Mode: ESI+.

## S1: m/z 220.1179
69.070	4 (C5H9+),
72.045	9 (C3H6NO+),
85.065	8 (C5H9O+),
90.055	100 (C3H8NO2+),
91.058	3,
95.049	4 (C6H7O+),
98.024	9 (C4H4NO2+),
103.075	7 (C5H11O2+ (piece *C(O)C(C)(C)CO)),
116.034	15 (C4H6NO3+ (piece *C(=O)NCCC(=O)O)),
124.076	12 (C7H10NO+ (loss of C2H8O4)),
142.086	6 (C7H12NO2+ (loss of C2H6O3)),
184.097	21 (C9H14NO3+ (loss of 2 H2O)),
202.108	30 (C9H16NO4+ (loss of H2O)),
220.118	33 (C9H18NO5+ (precursor))
Result: C9H17NO5, seen as [M+H]+. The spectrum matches pantothenic acid, CC(C)(CO)C(O)C(=O)NCCC(=O)O (MSI level 2). Eluted at 0.6 min.

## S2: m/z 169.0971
70.065	16 (C4H8N+ (loss of C4H5NO2)),
81.070	12 (C6H9+ (loss of C2H4N2O2)),
109.065	19 (C7H9O+ (loss of CH4N2O)),
123.055	68 (C6H7N2O+ (loss of C2H6O)),
123.080	11,
124.076	23 (C7H10NO+ (loss of CH3NO)),
125.071	15 (C6H9N2O+ (loss of C2H4O)),
128.019	13,
128.071	12 (C6H10NO2+ (loss of C2H3N)),
133.076	16 (C8H9N2+ (loss of 2 H2O)),
151.087	89 (C8H11N2O+ (loss of H2O)),
151.123	10,
152.071	59 (C8H10NO2+ (loss of NH3)),
169.097	100 (C8H13N2O2+ (precursor))
Result: Ion formula C8H13N2O2+; adduct and structure open. Estimated probability 1.00. Eluted at 0.6 min.

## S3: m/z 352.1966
81.034	34 (C5H5O+),
82.037	8,
86.096	9 (C5H12N+),
88.039	11 (C3H6NO2+),
97.028	10 (C5H5O2+),
113.060	26 (C6H9O2+),
132.102	10 (C6H14NO2+),
143.058	11,
210.113	7,
212.128	18,
258.133	100 (C12H20NO5+ (loss of C3H10O3)),
259.137	15,
288.181	10 (C14H26NO5+ (loss of CH2O2 + H2O)),
334.186	31 (C15H28NO7+ (loss of H2O))
Result: Ion formula C15H30NO8+; adduct and structure open. Estimated probability 0.93. Eluted at 0.7 min.

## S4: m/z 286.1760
70.065	46 (C4H8N+),
84.081	14 (C5H10N+),
86.096	18 (C5H12N+),
98.060	9 (C5H8NO+),
112.076	10 (C6H10NO+),
138.037	9,
144.102	16 (C7H14NO2+),
173.092	100 (C7H13N2O3+),
174.096	9,
177.102	10 (C10H13N2O+),
182.093	11 (C8H12N3O2+),
241.064	9,
259.075	19,
286.176	19 (C13H24N3O4+ (precursor))
Result: Ion C13H24N3O4+, likely [M+H]+ of C13H23N3O4; structure open. Estimated probability 0.97. Eluted at 0.7 min.
Candidates for C13H23N3O4 [M+H]+, with the chance of each: Leu-Pro-Gly, CC(C)CC(N)C(=O)N1CCCC1C(=O)NCC(=O)O: 9%; Ile-Pro-Gly, CCC(C)C(N)C(=O)N1CCCC1C(=O)NCC(=O)O: 5%; not listed: 86%

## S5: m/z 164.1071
59.050	7 (C3H7O+),
91.054	4 (C7H7+ (loss of C3H7NO)),
103.075	3,
107.049	3 (C7H7O+ (loss of C3H7N)),
108.044	14 (C6H6NO+ (loss of C4H8)),
119.086	6 (C9H11+ (loss of CH3NO)),
120.081	46 (C8H10N+ (loss of C2H4O)),
121.029	18,
123.044	4,
138.055	4,
146.060	3,
147.081	64 (C10H11O+ (loss of NH3)),
148.084	8,
164.107	100 (C10H14NO+ (precursor))
Result: Ion formula C10H14NO+; adduct and structure open. Estimated probability 0.94. Eluted at 0.7 min.

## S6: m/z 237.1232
84.081	18 (C5H10N+),
86.060	8 (C4H8NO+),
94.065	9 (C6H8N+),
132.048	22,
148.112	100 (C10H14N+ (loss of C2H3NO3)),
149.115	13,
158.096	19 (C11H12N+ (loss of CH5NO3)),
164.071	11 (C9H10NO2+ (loss of C3H7NO)),
175.123	96 (C11H15N2+ (loss of CH2O3)),
176.126	15,
179.118	25 (C10H15N2O+ (loss of C2H2O2)),
192.066	68 (C10H10NO3+ (loss of C2H7N)),
193.134	14 (C11H17N2O+ (loss of CO2)),
237.124	24 (C12H17N2O3+ (precursor))
Result: Ion formula C12H17N2O3+; adduct and structure open. Estimated probability 0.98. Eluted at 0.8 min.
Candidates for C12H18N2O4 [M+H-H2O]+, with the chance of each: pyrraline, NC(CCCCn1c(C=O)ccc1CO)C(=O)O: 15%; not listed: 85%

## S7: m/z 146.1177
55.055	7 (C4H7+ (loss of C3H9NO2)),
60.081	3,
72.081	100 (C4H10N+ (loss of C3H6O2)),
73.084	5,
84.044	15 (C4H6NO+ (loss of C3H10O)),
84.081	4,
86.096	68 (C5H12N+ (loss of C2H4O2)),
87.044	4 (C4H7O2+ (loss of C3H9N)),
87.100	4,
100.112	12 (C6H14N+ (loss of CH2O2)),
101.060	2,
102.055	6 (C4H8NO2+ (loss of C3H8)),
130.050	5,
146.118	17 (C7H16NO2+ (precursor))
Result: Ion formula C7H16NO2+; adduct and structure open. Estimated probability 0.99. Eluted at 0.8 min.

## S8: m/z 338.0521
71.061	24 (C3H7N2+),
130.087	2,
155.039	16 (C5H7N4S+ (piece *Cc1csc(N=C(N)N)n1)),
188.071	2,
189.027	100 (C5H9N4S2+ (piece *SCc1csc(N=C(N)N)n1)),
190.031	4,
191.022	5,
259.079	19 (C8H15N6S2+ (piece *N=C(N)CCSCc1csc(N=C(N)N)n1)),
260.083	2,
261.075	1
Result: C8H15N7O2S3, seen as [M+H]+; assigned to famotidine, NC(N)=Nc1nc(CSCCC(N)=NS(N)(=O)=O)cs1. Estimated probability 0.95. Eluted at 0.8 min.
Candidates for C8H15N7O2S3 [M+H]+, with the chance of each: famotidine, NC(N)=Nc1nc(CSCCC(N)=NS(N)(=O)=O)cs1: 95%; not listed: 5%

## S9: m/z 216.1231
70.065	33 (C4H8N+),
72.081	47 (C4H10N+),
84.044	38 (C4H6NO+),
84.081	26 (C5H10N+),
96.045	25 (C5H6NO+),
97.029	23 (C5H5O2+),
114.055	70 (C5H8NO2+),
121.065	39 (C8H9O+ (loss of C2H9NO3)),
130.050	60 (C5H8NO3+ (loss of C5H10O)),
142.050	100 (C6H8NO3+ (loss of C4H10O)),
170.154	43,
189.044	21,
198.113	70 (C10H16NO3+ (loss of H2O)),
216.123	53 (C10H18NO4+ (precursor))
Result: Ion C10H18NO4+, likely [M+H]+ of C10H17NO4; structure open. Estimated probability 0.90. Eluted at 0.9 min.
Candidates for C10H17NO4 [M+H]+, with the chance of each: CC(C)(O)CCN1C(=O)CCC1C(=O)O: 44%; not listed: 56%

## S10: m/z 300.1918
70.065	100 (C4H8N+),
71.069	3,
84.081	4 (C5H10N+),
86.096	14 (C5H12N+),
114.066	3,
114.091	3,
136.062	8,
141.102	41 (C7H13N2O+),
142.106	4,
169.097	34 (C8H13N2O2+),
187.108	4 (C8H15N2O3+),
229.155	82 (C11H21N2O3+ (loss of C3H5NO)),
230.158	9,
300.192	15 (C14H26N3O4+ (precursor))
Result: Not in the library, but it fragments like diprotin A (CCC(C)C(N)C(=O)N1CCCC1C(=O)NC(C(=O)O)C(C)CC) offset by -42.0470 = -C3H6. (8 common, 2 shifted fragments) Formula C14H25N3O4, [M+H]+. The formula is firmer than the structure. Eluted at 1.0 min.

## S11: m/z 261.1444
70.065	8,
84.044	34 (C4H6NO+),
86.096	100 (C5H12N+),
100.076	5,
109.029	9,
130.050	17 (C5H8NO3+),
132.102	55 (C6H14NO2+),
158.081	16,
159.092	6,
198.112	17 (C10H16NO3+ (loss of CH5NO2)),
237.908	6,
244.118	11 (C11H18NO5+ (loss of NH3)),
245.092	9,
261.145	8 (C11H21N2O5+ (precursor))
Result: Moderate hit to gamma-Glutamylleucine, C(O)(CCC(N)C(=O)O)=NC(CC(C)C)C(=O)O; C11H20N2O5 as [M+H]+. The formula is firmer than the structure. Eluted at 1.1 min.

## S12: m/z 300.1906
70.065	100 (C4H8N+),
72.081	5 (C4H10N+),
84.081	10 (C5H10N+),
86.096	25 (C5H12N+),
89.060	9,
118.086	6 (C5H12NO2+),
133.086	5,
141.102	41 (C7H13N2O+),
158.118	5,
169.097	28 (C8H13N2O2+),
229.155	70 (C11H21N2O3+ (loss of C3H5NO)),
230.158	8,
283.176	6,
300.191	21 (C14H26N3O4+ (precursor))
Result: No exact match. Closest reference: diprotin A, CCC(C)C(N)C(=O)N1CCCC1C(=O)NC(C(=O)O)C(C)CC ([M+H]+ 342.2387), shifted by -42.0470 (-C3H6). (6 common, 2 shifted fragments) Formula C14H25N3O4, [M+H]+. Treat the relationship as a lead only. Eluted at 1.2 min.

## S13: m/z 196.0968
70.065	7 (C4H8N+),
83.060	11,
91.054	6 (C7H7+ benzyl/tropylium),
120.081	7 (C8H10N+ (loss of C2H4O3)),
129.102	4,
137.060	100 (C8H9O2+ (piece *CCc1ccc(O)c(O)c1)),
138.063	9,
149.961	7,
151.086	5,
154.086	15 (C8H12NO2+ (loss of C2H2O)),
172.978	5,
174.985	4,
178.123	8,
196.097	14 (C10H14NO3+ (precursor))
Result: C10H13NO3, seen as [M+H]+; assigned to N-Acetyldopamine, CC(=O)NCCc1ccc(O)c(O)c1. Class: Phenols. Estimated probability 0.95. Eluted at 1.2 min.
Candidates for C10H13NO3 [M+H]+, with the chance of each: N-Acetyldopamine, CC(=O)NCCc1ccc(O)c(O)c1: 95%; not listed: 5%

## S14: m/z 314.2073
60.045	5 (C2H6NO+),
70.065	100 (C4H8N+),
71.069	4,
72.081	15 (C4H10N+),
84.081	5 (C5H10N+),
86.096	10 (C5H12N+),
157.097	33 (C7H13N2O2+),
169.133	18 (C9H17N2O+),
185.092	19 (C8H13N2O3+),
197.129	13 (C10H17N2O2+),
215.139	67 (C10H19N2O3+ (loss of C5H9NO)),
216.142	8,
229.155	38 (C11H21N2O3+ (loss of C4H7NO)),
314.208	11 (C15H28N3O4+ (precursor))
Result: Ion C15H28N3O4+, likely [M+H]+ of C15H27N3O4; structure open. Estimated probability 0.93. Eluted at 1.2 min.

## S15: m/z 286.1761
70.065	93 (C4H8N+),
72.081	11 (C4H10N+),
84.081	26 (C5H10N+),
86.096	24 (C5H12N+),
116.071	10 (C5H10NO2+),
127.087	100 (C6H11N2O+),
155.082	60 (C7H11N2O2+),
184.108	10 (C8H14N3O2+),
195.113	9 (C10H15N2O2+ (loss of C3H9NO2)),
208.883	10,
229.155	18 (C11H21N2O3+ (loss of C2H3NO)),
264.872	13,
268.118	7,
286.176	12 (C13H24N3O4+ (precursor))
Result: Ion C13H24N3O4+, likely [M+H]+ of C13H23N3O4; structure open. Estimated probability 0.96. Eluted at 1.3 min.
Candidates for C13H23N3O4 [M+H]+, with the chance of each: Gly-Pro-Ile, CCC(C)C(NC(=O)C1CCCN1C(=O)CN)C(=O)O: 15%; Gly-Pro-Leu, CC(C)CC(NC(=O)C1CCCN1C(=O)CN)C(=O)O: 10%; not listed: 75%

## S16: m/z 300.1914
70.065	100 (C4H8N+),
72.081	13 (C4H10N+),
84.081	7 (C5H10N+),
86.097	33 (C5H12N+),
89.060	15,
91.889	8,
116.071	14 (C5H10NO2+),
121.065	12,
129.102	11 (C6H13N2O+),
132.102	9 (C6H14NO2+),
141.103	64 (C7H13N2O+),
169.097	32 (C8H13N2O2+),
229.155	58 (C11H21N2O3+ (loss of C3H5NO)),
300.192	18 (C14H26N3O4+ (precursor))
Result: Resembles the [M+H]+ spectrum of diprotin A (CCC(C)C(N)C(=O)N1CCCC1C(=O)NC(C(=O)O)C(C)CC, m/z 342.2387); the precursor differs by -C3H6. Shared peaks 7, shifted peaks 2. Formula C14H25N3O4, [M+H]+. Treat the relationship as a lead only. Eluted at 1.4 min.

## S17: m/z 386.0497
155.039	18 (C5H7N4S+),
188.977	21 (C3H6N2NaO2S2+),
239.039	11 (C7H12N4NaS2+),
264.035	5 (C8H11N5NaS2+),
265.055	16 (C9H14N4NaS2+),
281.061	14 (C8H14N6NaS2+),
292.118	6,
307.077	100 (C10H16N6NaS2+ (loss of HNO2S)),
308.080	11,
309.072	6,
325.981	9 (C8H9N5NaO2S3+ (loss of C2H8N2)),
343.007	12 (C8H12N6NaO2S3+ (loss of C2H5N)),
344.028	5 (C9H15N5NaO2S3+ (loss of CH2N2)),
386.050	71 (C10H17N7NaO2S3+ (precursor))
Result: Ion C10H17N7NaO2S3+, likely [M+Na]+ of C10H17N7O2S3; structure open. Estimated probability 0.98. Eluted at 1.7 min.
Candidates for C10H17N7O2S3 [M+Na]+, with the chance of each: CC1N=C(CCSCc2csc(N=C(N)N)n2)NS(=O)(=O)N1: 32%; not listed: 68%

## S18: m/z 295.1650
70.065	5 (C4H8N+),
84.044	6 (C4H6NO+),
86.096	10 (C5H12N+),
90.977	7,
91.054	5 (C7H7+),
113.059	5,
120.081	17 (C8H10N+),
121.065	5 (C8H9O+),
136.076	100 (C8H10NO+),
137.079	10,
191.118	42,
254.150	11,
278.113	17,
295.165	10 (C15H23N2O4+ (precursor))
Result: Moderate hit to H-Tyr-Leu-OH, CC(C)CC(NC(=O)C(N)Cc1ccc(O)cc1)C(=O)O; C15H22N2O4 as [M+H]+. The formula is firmer than the structure. Eluted at 1.7 min.

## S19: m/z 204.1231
55.055	21 (C4H7+),
72.045	25 (C3H6NO+),
81.070	20 (C6H9+),
83.086	18 (C6H11+),
98.096	30 (C6H12N+),
109.065	45 (C7H9O+ (loss of C2H9NO3)),
126.092	100 (C7H12NO+ (loss of C2H6O3)),
144.102	35 (C7H14NO2+ (loss of C2H4O2)),
154.086	29 (C8H12NO2+ (loss of CH6O2)),
155.070	29 (C8H11O3+ (loss of CH7NO)),
169.086	23 (C9H13O3+ (loss of H2O + NH3)),
172.097	24 (C8H14NO3+ (loss of CH4O)),
186.113	17 (C9H16NO3+ (loss of H2O)),
188.071	19
Result: Ion formula C9H18NO4+; adduct and structure open. Estimated probability 0.99. Eluted at 1.7 min.

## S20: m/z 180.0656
70.942	4,
95.049	3,
105.034	100 (C7H5O+ (loss of C2H5NO2)),
106.037	5,
111.968	43,
129.979	10,
135.081	3,
136.076	4,
139.964	17,
152.071	7 (C8H10NO2+ (loss of CO)),
157.974	9,
157.993	2,
174.985	4,
180.066	3 (C9H10NO3+ (precursor))
Result: Ion formula C9H10NO3+; adduct and structure open. Class: Benzene and substituted derivatives. Estimated probability 1.00. Eluted at 1.7 min.

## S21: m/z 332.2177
70.065	30 (C4H8N+),
86.096	14 (C5H12N+),
101.071	12 (C4H9N2O+),
136.871	5,
142.123	12 (C8H16NO+),
187.108	23 (C8H15N2O3+),
187.144	100 (C9H19N2O2+),
188.148	10,
197.019	26,
198.022	6,
215.139	18 (C10H19N2O3+),
271.921	5,
313.960	5,
328.923	5
Result: Ion C15H30N3O5+, likely [M+H]+ of C15H29N3O5; structure open. Estimated probability 0.94. Eluted at 1.8 min.
Candidates for C15H29N3O5 [M+H]+, with the chance of each: Thr-Leu-Val, CC(C)CC(NC(=O)C(N)C(C)O)C(=O)NC(C(=O)O)C(C)C: 16%; Thr-Ile-Val, CCC(C)C(NC(=O)C(N)C(C)O)C(=O)NC(C(=O)O)C(C)C: 11%; not listed: 73%

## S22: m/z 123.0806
56.965	5,
67.055	3 (C5H7+ (loss of C3H4O)),
70.013	4,
79.018	22 (C5H3O+ (loss of C3H8)),
79.054	4 (C6H7+ (loss of C2H4O)),
81.070	3 (C6H9+ (loss of C2H2O)),
88.023	12,
95.049	6 (C6H7O+ (loss of C2H4)),
95.085	4 (C7H11+ (loss of CO)),
96.044	4,
96.081	3,
97.008	3,
100.024	7,
123.081	100 (C8H11O+ (precursor))
Result: Ion C8H11O+, likely [M+H]+ of C8H10O; structure open. Estimated probability 0.94. Eluted at 1.8 min.

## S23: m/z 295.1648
70.065	30 (C4H8N+),
72.081	31 (C4H10N+),
84.081	22 (C5H10N+),
86.096	15 (C5H12N+),
114.091	92 (C6H12NO+),
123.044	22 (C7H7O2+),
131.118	100 (C6H15N2O+),
136.076	15 (C8H10NO+),
143.071	12 (C7H11O3+),
236.128	21 (C13H18NO3+ (loss of C2H5NO)),
260.103	18,
277.155	12 (C15H21N2O3+ (loss of H2O)),
278.114	41,
295.165	33 (C15H23N2O4+ (precursor))
Result: Ion C15H23N2O4+, likely [M+H]+ of C15H22N2O4; structure open. Estimated probability 0.91. Eluted at 1.9 min.
Candidates for C15H22N2O4 [M+H]+, with the chance of each: CC(=O)NCCCCNC(=O)CCc1ccc(O)c(O)c1 (in silico): 14%; 2-(6-aminohexanoylamino)-3-(4-hydroxyphenyl)propanoic acid, NCCCCCC(=O)NC(Cc1ccc(O)cc1)C(=O)O: 4%; not listed: 82%

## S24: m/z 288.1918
70.065	1 (C4H8N+),
72.081	30 (C4H10N+),
75.055	1,
86.096	25 (C5H12N+),
87.100	1,
90.977	2,
129.102	100 (C6H13N2O+),
130.087	2,
130.106	6,
132.102	17 (C6H14NO2+),
133.105	1,
143.118	7 (C7H15N2O+),
157.097	19,
230.117	1
Result: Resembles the [M+H]+ spectrum of ValylIsoleucine (CCC(C)C(NC(=O)C(N)C(C)C)C(=O)O, m/z 231.1703); the precursor differs by +C2H3NO. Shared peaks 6, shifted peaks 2. Ion C13H26N3O4+, neutral C13H25N3O4. Treat the relationship as a lead only. Eluted at 1.9 min.

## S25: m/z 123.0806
56.965	4,
67.055	5 (C5H7+ (loss of C3H4O)),
70.013	4,
79.018	23 (C5H3O+ (loss of C3H8)),
79.054	4 (C6H7+ (loss of C2H4O)),
81.070	4 (C6H9+ (loss of C2H2O)),
88.023	9,
95.049	56 (C6H7O+ (loss of C2H4)),
95.085	4 (C7H11+ (loss of CO)),
96.044	4,
96.052	6,
100.024	8,
118.035	3,
123.081	100 (C8H11O+ (precursor))
Result: Ion C8H11O+, likely [M+H]+ of C8H10O; structure open. Estimated probability 0.93. Eluted at 2.0 min.

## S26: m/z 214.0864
70.065	4,
88.076	4,
130.065	3,
154.065	39 (C11H8N+ (loss of C2H4O2)),
155.068	7,
168.081	100 (C12H10N+ (loss of CH2O2)),
169.076	3,
169.084	10,
169.090	3,
170.096	6 (C12H12N+ (loss of CO2)),
172.076	8 (C11H10NO+ (loss of C2H2O)),
187.029	3,
196.076	10 (C13H10NO+ (loss of H2O)),
214.086	26 (C13H12NO2+ (precursor))
Result: Ion formula C13H12NO2+; adduct and structure open. Estimated probability 1.00. Eluted at 2.1 min.

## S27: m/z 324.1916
107.049	46 (C7H7O+),
113.071	73 (C5H9N2O+),
138.092	18 (C8H12NO+),
148.062	37,
150.055	40 (C8H8NO2+),
152.071	64 (C8H10NO2+),
164.071	93 (C9H10NO2+),
182.081	85 (C9H12NO3+),
211.106	21,
219.113	34 (C12H15N2O2+),
220.119	58,
289.155	100 (C16H21N2O3+ (loss of H2O + NH3)),
307.165	40 (C16H23N2O4+ (loss of NH3)),
324.190	58 (C16H26N3O4+ (precursor))
Result: Ion C16H26N3O4+, likely [M+H]+ of C16H25N3O4; structure open. Estimated probability 0.77. Eluted at 2.1 min.

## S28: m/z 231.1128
86.096	14,
102.055	5 (C4H8NO2+),
130.065	17 (C9H8N+),
138.091	5,
144.081	7 (C10H10N+ (loss of C3H5NO2)),
146.060	13 (C9H8NO+ (loss of C4H7NO)),
154.065	5 (C11H8N+ (loss of C2H7NO2)),
158.096	100 (C11H12N+ (loss of C2H3NO2)),
159.100	13,
168.081	16 (C12H10N+ (loss of CH5NO2)),
170.118	11,
188.071	29 (C11H10NO2+ (loss of C2H5N)),
214.086	28 (C13H12NO2+ (loss of NH3)),
231.113	31 (C13H15N2O2+ (precursor))
Result: Level 3: C13H14N2O2 | [M+H]+ | Tetrahydroharman-3-carboxylic acid or isomer | [nH]1c2c(c3ccccc13)CC(C(=O)O)NC2C. Eluted at 2.2 min.

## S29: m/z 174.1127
57.070	36 (C4H9+),
69.070	4,
85.065	34 (C5H9O+ (loss of C3H7NO2)),
86.068	2,
90.055	100 (C3H8NO2+ (loss of C5H8O)),
91.058	4,
95.086	4 (C7H11+ (loss of CH5NO3)),
97.065	3,
125.003	2,
138.092	3,
139.076	3,
156.102	59 (C8H14NO2+ (loss of H2O)),
157.105	6,
174.113	4 (C8H16NO3+ (precursor))
Result: Ion C8H16NO3+, likely [M+H]+ of C8H15NO3; structure open. Estimated probability 0.97. Eluted at 2.2 min.
Candidates for C8H15NO3 [M+H]+, with the chance of each: isovalerylalanine, CC(C)CC(=O)NC(C)C(=O)O: 12%; 2-(pentanoylamino)propanoic acid, CCCCC(=O)NC(C)C(=O)O (in silico): 3%; not listed: 85%

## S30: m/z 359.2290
70.065	20 (C4H8N+),
72.081	100 (C4H10N+),
86.096	16 (C5H12N+),
89.060	8 (C4H9O2+),
103.039	10 (C4H7O3+),
117.102	27 (C5H13N2O+),
133.086	5 (C6H13O3+),
194.082	6 (C10H12NO3+),
197.129	7 (C10H17N2O2+),
211.108	14 (C10H15N2O3+),
228.134	27 (C10H18N3O3+),
242.150	14 (C11H20N3O3+),
243.134	12 (C11H19N2O4+),
247.111	13
Result: Ion C16H31N4O5+, likely [M+H]+ of C16H30N4O5; structure open. Estimated probability 0.96. Eluted at 2.3 min.
Candidates for C16H30N4O5 [M+H]+, with the chance of each: Val-Gln-Ile, CCC(C)C(NC(=O)C(CCC(N)=O)NC(=O)C(N)C(C)C)C(=O)O: 15%; Val-Gln-Leu, CC(C)CC(NC(=O)C(CCC(N)=O)NC(=O)C(N)C(C)C)C(=O)O: 13%; not listed: 72%

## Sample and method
Species: Homo sapiens
Instrument: Q Exactive
Run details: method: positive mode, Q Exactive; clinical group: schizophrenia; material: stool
Project: Schizophrenia and aging study
